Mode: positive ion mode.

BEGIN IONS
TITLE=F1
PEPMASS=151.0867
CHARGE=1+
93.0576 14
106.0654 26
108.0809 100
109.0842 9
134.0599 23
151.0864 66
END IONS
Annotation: Fragment formulas: 134.0599 C8H8NO+, 108.0809 C7H10N+, 106.0654 C7H8N+. Ion formula C8H11N2O+; adduct and structure open. Class: Benzene and substituted derivatives. Confidence 1.00. RT = 143 s

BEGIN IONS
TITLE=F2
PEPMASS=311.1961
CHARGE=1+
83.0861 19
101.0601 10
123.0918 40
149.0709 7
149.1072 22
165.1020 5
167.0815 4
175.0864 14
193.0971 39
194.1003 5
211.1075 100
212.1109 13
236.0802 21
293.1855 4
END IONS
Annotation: Tentative composition C16H27N2O4+. Confidence 0.65. RT = 145 s

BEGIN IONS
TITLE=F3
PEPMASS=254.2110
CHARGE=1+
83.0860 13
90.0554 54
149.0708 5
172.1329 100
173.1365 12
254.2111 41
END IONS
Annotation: Ion formula C15H28NO2+; adduct and structure open. Confidence 0.94. RT = 143 s

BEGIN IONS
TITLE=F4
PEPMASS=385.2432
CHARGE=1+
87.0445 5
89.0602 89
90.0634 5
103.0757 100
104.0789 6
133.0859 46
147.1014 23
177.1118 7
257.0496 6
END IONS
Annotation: Fragment formulas: 103.0757 C5H11O2+, 89.0602 C4H9O2+. Ion formula C17H37O9+; adduct and structure open. Class: Organooxygen compounds. Confidence 1.00. RT = 144 s

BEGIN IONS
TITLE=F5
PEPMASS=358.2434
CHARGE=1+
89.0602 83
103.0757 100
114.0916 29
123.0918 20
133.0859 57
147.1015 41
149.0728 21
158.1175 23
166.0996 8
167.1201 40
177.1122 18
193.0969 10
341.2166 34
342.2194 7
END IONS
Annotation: Main product ions: 341.2166 C15H33O8+, 158.1175 C8H16NO2+, 147.1015 C7H15O3+, 133.0859 C6H13O3+, 103.0757 C5H11O2+, 89.0602 C4H9O2+. Ion formula C15H36NO8+; adduct and structure open. Confidence 0.99. RT = 141 s

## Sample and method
Source: Homo sapiens
MS platform: Q Exactive
Preparation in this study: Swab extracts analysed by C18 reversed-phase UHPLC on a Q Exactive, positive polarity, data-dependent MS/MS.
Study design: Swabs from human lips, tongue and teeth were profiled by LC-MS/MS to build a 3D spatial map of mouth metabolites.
Material: mouth swab
Method: C18 RP-UHPLC, Q Exactive, positive mode
Data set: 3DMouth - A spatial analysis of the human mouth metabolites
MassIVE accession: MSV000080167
